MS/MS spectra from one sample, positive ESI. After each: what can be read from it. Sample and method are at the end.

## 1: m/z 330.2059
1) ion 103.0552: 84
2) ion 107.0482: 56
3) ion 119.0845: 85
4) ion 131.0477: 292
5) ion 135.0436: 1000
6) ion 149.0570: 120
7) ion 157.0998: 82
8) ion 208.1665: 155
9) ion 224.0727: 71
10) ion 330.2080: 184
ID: Composition C20H28NO3+; not identified further. Likely class: Benzodioxoles. RT = 9.1 min.
Fragment ions: 330.2080: precursor; 157.0998: C12H13+; 135.0436: C8H7O2+; 131.0477: C9H7O+; 119.0845: C9H11+; 107.0482: C7H7O+; 103.0552: C8H7+

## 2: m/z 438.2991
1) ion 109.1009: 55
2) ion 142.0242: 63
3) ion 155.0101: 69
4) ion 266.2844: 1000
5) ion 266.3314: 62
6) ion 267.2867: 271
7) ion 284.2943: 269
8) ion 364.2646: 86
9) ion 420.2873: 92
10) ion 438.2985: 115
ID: Likely formula C21H44NO6P ([M+H]+, ion C21H45NO6P+). Likely class: Glycerophospholipids. RT = 9.4 min.
Fragment ions: 438.2985: precursor; 420.2873: C21H43NO5P+; 284.2943: C18H38NO+; 266.2844: C18H36N+; 155.0101: C3H8O5P+; 142.0242: C2H9NO4P+; 109.1009: C8H13+

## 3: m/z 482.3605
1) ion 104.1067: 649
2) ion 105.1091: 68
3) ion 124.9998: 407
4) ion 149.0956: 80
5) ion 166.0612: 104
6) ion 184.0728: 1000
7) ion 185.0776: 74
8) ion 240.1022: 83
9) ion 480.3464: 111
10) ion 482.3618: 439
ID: [M+H]+ of C24H52NO6P. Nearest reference: LPC O-16:0; the fit is partial. Branching and the place of the chain on the backbone are not determined. Compound class: ether lysophosphatidylcholine. RT = 9.5 min.
Fragment ions: 482.3618: precursor; 184.0728: C5H15NO4P+; 124.9998: C2H6O4P+; 104.1067: C5H14NO+

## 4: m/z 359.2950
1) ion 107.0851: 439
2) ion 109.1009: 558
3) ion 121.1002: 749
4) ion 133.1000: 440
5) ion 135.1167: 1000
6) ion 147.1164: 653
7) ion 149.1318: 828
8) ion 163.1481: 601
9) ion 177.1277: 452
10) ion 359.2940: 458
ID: [M+H-H2O]+, C24H40O3, CC(CCC(=O)O)C1CCC2C3CCC4CC(O)CCC4(C)C3CCC12C, Lithocholic acid [level 2]. RT = 9.8 min.
Fragment ions: 359.2940: precursor; 177.1277: C12H17O+; 163.1481: C12H19+; 149.1318: C11H17+; 147.1164: C11H15+; 135.1167: C10H15+; 133.1000: C10H13+; 121.1002: C9H13+; 109.1009: C8H13+; 107.0851: C8H11+

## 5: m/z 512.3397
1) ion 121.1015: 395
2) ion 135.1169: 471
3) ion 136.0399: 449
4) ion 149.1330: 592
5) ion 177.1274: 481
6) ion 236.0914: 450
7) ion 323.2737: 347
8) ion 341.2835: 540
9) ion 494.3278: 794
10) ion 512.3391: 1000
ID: Composition C31H46NO5+; not identified further. Likely class: Steroids and steroid derivatives. RT = 9.9 min.
Fragment ions: 512.3391: precursor; 494.3278: C31H44NO4+; 341.2835: C24H37O+; 323.2737: C24H35+; 236.0914: C12H14NO4+; 177.1274: C12H17O+; 149.1330: C11H17+; 136.0399: C7H6NO2+; 135.1169: C10H15+; 121.1015: C9H13+

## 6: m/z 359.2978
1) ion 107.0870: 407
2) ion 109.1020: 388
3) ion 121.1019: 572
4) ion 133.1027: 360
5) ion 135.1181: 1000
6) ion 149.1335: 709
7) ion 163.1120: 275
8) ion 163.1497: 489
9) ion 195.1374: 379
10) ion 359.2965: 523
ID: Composition C24H39O2+; not identified further. Likely class: Steroids and steroid derivatives. RT = 10.0 min.
Fragment ions: 359.2965: precursor; 195.1374: C12H19O2+; 163.1120: C11H15O+; 149.1335: C11H17+; 135.1181: C10H15+; 133.1027: C10H13+; 121.1019: C9H13+; 109.1020: C8H13+; 107.0870: C8H11+

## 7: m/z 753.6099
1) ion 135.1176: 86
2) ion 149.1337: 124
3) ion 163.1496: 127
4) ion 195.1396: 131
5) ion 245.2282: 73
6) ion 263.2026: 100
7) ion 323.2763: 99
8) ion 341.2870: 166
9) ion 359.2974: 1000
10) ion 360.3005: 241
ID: Composition C48H81O6+; not identified further. Likely class: Steroids and steroid derivatives. RT = 10.0 min.
Fragment ions: 359.2974: C24H39O2+; 263.2026: C17H27O2+; 245.2282: C18H29+; 195.1396: C12H19O2+; 163.1496: C12H19+; 149.1337: C11H17+; 135.1176: C10H15+

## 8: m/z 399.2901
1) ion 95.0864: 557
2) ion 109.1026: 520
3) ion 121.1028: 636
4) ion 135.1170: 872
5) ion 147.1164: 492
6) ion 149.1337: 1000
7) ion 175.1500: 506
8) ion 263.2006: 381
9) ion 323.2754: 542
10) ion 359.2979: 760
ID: Lithocholic acid, C24H40O3, [M+Na]+, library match (level 2). SMILES CC(CCC(=O)O)C1CCC2C3CCC4CC(O)CCC4(C)C3CCC12C Stereochemistry is not determined. RT = 10.0 min.
Fragment ions: 323.2754: C24H35+; 263.2006: C17H27O2+; 149.1337: C11H17+; 147.1164: C11H15+; 135.1170: C10H15+; 109.1026: C8H13+; 95.0864: C7H11+

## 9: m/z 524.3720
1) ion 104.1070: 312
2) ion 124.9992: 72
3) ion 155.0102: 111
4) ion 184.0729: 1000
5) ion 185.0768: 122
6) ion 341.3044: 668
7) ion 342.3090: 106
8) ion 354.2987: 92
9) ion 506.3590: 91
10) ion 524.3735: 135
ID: Level 3: LPC 18:0 | C26H54NO7P | [M+H]+. The spectrum gives chain length, not branching or attachment site. RT = 10.2 min.
Fragment ions: 524.3735: precursor; 506.3590: C26H53NO6P+; 354.2987: C21H40NO3+; 341.3044: C21H41O3+; 184.0729: C5H15NO4P+; 155.0102: C3H8O5P+; 124.9992: C2H6O4P+; 104.1070: C5H14NO+

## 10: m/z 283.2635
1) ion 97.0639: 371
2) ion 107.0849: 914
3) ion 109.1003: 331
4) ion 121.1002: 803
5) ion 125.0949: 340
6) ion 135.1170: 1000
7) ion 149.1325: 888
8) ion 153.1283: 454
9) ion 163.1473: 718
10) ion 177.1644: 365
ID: Composition C18H35O2+; not identified further. This ion alone may not settle the call. RT = 10.3 min.
Fragment ions: 153.1283: C10H17O+; 149.1325: C11H17+; 135.1170: C10H15+; 125.0949: C8H13O+; 121.1002: C9H13+; 109.1003: C8H13+; 107.0849: C8H11+; 97.0639: C6H9O+

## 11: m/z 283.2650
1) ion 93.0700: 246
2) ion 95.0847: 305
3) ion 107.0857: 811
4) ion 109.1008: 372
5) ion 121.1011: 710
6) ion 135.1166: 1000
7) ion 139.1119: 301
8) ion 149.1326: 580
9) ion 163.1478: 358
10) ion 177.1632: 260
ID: Composition C18H35O2+; not identified further. This ion alone may not settle the call. RT = 10.3 min.
Fragment ions: 149.1326: C11H17+; 139.1119: C9H15O+; 135.1166: C10H15+; 121.1011: C9H13+; 109.1008: C8H13+; 107.0857: C8H11+; 95.0847: C7H11+; 93.0700: C7H9+

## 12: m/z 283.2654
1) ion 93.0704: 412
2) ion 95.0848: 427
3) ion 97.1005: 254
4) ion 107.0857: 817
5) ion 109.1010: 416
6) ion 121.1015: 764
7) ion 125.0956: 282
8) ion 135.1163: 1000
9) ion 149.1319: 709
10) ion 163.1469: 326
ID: Composition C18H35O2+; not identified further. This ion alone may not settle the call. RT = 10.4 min.
Fragment ions: 149.1319: C11H17+; 135.1163: C10H15+; 125.0956: C8H13O+; 121.1015: C9H13+; 109.1010: C8H13+; 107.0857: C8H11+; 97.1005: C7H13+; 95.0848: C7H11+; 93.0704: C7H9+

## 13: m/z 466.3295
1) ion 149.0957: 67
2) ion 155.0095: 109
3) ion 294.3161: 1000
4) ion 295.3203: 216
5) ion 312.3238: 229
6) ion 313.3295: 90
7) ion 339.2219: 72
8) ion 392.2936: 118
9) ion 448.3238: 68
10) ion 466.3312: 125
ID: Likely formula C23H48NO6P ([M+H]+, ion C23H49NO6P+). Likely class: Glycerophospholipids. RT = 10.4 min.
Fragment ions: 466.3312: precursor; 392.2936: C20H43NO4P+; 312.3238: C20H42NO+; 294.3161: C20H40N+; 155.0095: C3H8O5P+; 149.0957: C10H13O+
Chance of each structure for C23H48NO6P [M+H]+: CCCCCCCCC=CCCCCCCCCNCCOP(=O)(O)OCC(O)CO (in silico) (9%); other (91%)

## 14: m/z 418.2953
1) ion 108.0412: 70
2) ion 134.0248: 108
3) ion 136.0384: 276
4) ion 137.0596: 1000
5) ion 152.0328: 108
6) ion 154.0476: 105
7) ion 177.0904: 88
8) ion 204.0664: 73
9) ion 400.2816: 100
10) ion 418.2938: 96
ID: Composition C25H40NO4+; not identified further. Likely class: Benzene and substituted derivatives. RT = 10.4 min.
Fragment ions: 418.2938: precursor; 400.2816: C25H38NO3+; 204.0664: C11H10NO3+; 177.0904: C11H13O2+; 154.0476: C7H8NO3+; 152.0328: C7H6NO3+; 137.0596: C8H9O2+; 136.0384: C7H6NO2+; 134.0248: C7H4NO2+

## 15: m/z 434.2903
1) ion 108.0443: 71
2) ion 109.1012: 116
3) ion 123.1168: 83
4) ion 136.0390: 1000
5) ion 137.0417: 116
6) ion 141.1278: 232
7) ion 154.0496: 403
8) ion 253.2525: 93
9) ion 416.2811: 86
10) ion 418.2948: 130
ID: Likely formula C25H39NO5 ([M+H]+, ion C25H40NO5+). Likely class: Benzene and substituted derivatives. RT = 10.7 min.
Fragment ions: 416.2811: C25H38NO4+; 253.2525: C17H33O+; 154.0496: C7H8NO3+; 141.1278: C9H17O+; 136.0390: C7H6NO2+; 123.1168: C9H15+; 109.1012: C8H13+; 108.0443: C6H6NO+

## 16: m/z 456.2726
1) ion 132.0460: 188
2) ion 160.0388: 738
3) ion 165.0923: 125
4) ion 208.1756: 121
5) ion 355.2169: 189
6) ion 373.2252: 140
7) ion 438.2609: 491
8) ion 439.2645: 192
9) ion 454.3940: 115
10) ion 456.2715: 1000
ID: Likely formula C25H39NO5 ([M+Na]+, ion C25H39NNaO5+). Likely class: Benzene and substituted derivatives. This ion alone may not settle the call. RT = 10.7 min.
Fragment ions: 456.2715: precursor; 438.2609: C25H37NNaO4+; 165.0923: C10H13O2+; 160.0388: C9H6NO2+

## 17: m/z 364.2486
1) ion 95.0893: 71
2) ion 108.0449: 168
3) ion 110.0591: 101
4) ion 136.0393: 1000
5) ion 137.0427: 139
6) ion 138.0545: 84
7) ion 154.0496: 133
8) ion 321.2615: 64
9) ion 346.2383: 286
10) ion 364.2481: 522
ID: Likely formula C21H33NO4 ([M+H]+, ion C21H34NO4+). RT = 11.2 min.
Fragment ions: 364.2481: precursor; 346.2383: C21H32NO3+; 154.0496: C7H8NO3+; 138.0545: C7H8NO2+; 136.0393: C7H6NO2+; 110.0591: C6H8NO+; 108.0449: C6H6NO+

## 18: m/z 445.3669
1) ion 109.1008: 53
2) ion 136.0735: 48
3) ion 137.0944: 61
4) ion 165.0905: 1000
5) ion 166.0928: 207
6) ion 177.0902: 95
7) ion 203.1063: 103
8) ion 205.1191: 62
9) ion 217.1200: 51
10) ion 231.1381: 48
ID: Composition C29H49O3+; not identified further. RT = 11.3 min.
Fragment ions: 231.1381: C15H19O2+; 217.1200: C14H17O2+; 203.1063: C13H15O2+; 177.0902: C11H13O2+; 165.0905: C10H13O2+; 137.0944: C9H13O+; 109.1008: C8H13+
Chance of each structure for C29H48O3 [M+H]+: Cc1c(C)c2c(c(C)c1O)CC(=O)C(C)(CCCC(C)CCCC(C)CCCC(C)C)O2 (21%); Cc1c(C)c2c(c(C)c1O)CCC(C=O)(CCCC(C)CCCC(C)CCCC(C)C)O2 (in silico) (3%); other (76%)

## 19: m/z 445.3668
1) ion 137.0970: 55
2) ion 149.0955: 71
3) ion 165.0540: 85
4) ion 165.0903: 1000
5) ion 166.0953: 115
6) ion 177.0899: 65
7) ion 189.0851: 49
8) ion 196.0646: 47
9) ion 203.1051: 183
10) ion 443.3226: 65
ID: Composition C29H49O3+; not identified further. Likely class: Prenol lipids. RT = 11.3 min.
Fragment ions: 203.1051: C13H15O2+; 177.0899: C11H13O2+; 165.0903: C10H13O2+; 165.0540: C9H9O3+; 149.0955: C10H13O+; 137.0970: C9H13O+
Chance of each structure for C29H48O3 [M+H]+: Cc1c(C)c2c(c(C)c1O)CC(=O)C(C)(CCCC(C)CCCC(C)CCCC(C)C)O2 (21%); Cc1c(C)c2c(c(C)c1O)CCC(C=O)(CCCC(C)CCCC(C)CCCC(C)C)O2 (in silico) (3%); other (76%)

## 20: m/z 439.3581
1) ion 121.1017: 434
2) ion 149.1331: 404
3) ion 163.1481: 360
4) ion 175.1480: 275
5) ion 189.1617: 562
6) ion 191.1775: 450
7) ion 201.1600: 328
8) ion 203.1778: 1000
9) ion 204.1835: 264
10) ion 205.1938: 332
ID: Composition C30H47O2+; not identified further. Likely class: Prenol lipids. RT = 11.5 min.
Fragment ions: 205.1938: C15H25+; 203.1778: C15H23+; 191.1775: C14H23+; 189.1617: C14H21+; 175.1480: C13H19+; 163.1481: C12H19+; 149.1331: C11H17+; 121.1017: C9H13+

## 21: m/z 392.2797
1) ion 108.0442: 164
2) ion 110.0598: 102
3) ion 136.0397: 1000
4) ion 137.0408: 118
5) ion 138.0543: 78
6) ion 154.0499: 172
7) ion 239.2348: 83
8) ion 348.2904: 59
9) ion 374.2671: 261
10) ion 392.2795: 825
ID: Composition C23H38NO4+; not identified further. Likely class: Benzene and substituted derivatives. RT = 12.2 min.
Fragment ions: 392.2795: precursor; 374.2671: C23H36NO3+; 348.2904: C22H38NO2+; 239.2348: C16H31O+; 154.0499: C7H8NO3+; 138.0543: C7H8NO2+; 136.0397: C7H6NO2+; 110.0598: C6H8NO+; 108.0442: C6H6NO+

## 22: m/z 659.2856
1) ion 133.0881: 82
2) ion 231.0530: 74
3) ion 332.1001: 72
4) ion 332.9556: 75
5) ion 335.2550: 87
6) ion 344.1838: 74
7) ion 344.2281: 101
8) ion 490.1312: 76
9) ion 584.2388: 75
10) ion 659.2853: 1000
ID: Not annotated. RT = 12.3 min

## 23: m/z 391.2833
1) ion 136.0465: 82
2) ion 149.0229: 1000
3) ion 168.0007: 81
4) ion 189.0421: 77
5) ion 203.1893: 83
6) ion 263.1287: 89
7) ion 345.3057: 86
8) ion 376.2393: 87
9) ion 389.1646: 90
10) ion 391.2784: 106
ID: Composition C24H39O4+; not identified further. Likely class: Benzene and substituted derivatives. RT = 13.6 min.
Fragment ions: 263.1287: C15H19O4+; 149.0229: C8H5O3+
Chance of each structure for C24H38O4 [M+H]+: Di-n-2-propylpentylphthalate, CCCC(CCC)COC(=O)c1ccccc1C(=O)OCC(CCC)CCC (4%); 2-(3-methylpentadecan-4-yloxycarbonyl)benzoic acid, CCCCCCCCCCCC(OC(=O)c1ccccc1C(=O)O)C(C)CC (4%); Dioctyl Phthalate, CCCCCCCCOC(=O)c1ccccc1C(=O)OCCCCCCCC (4%); other (88%)

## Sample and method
Organism or sample type: Homo sapiens
Mass spectrometer: maXis
Study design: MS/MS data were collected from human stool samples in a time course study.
Method: maXis instrument, MS/MS
Material: stool
Dataset: Human Stool Study from Human Stool
Tags: Human, Time Course, Stool
Repository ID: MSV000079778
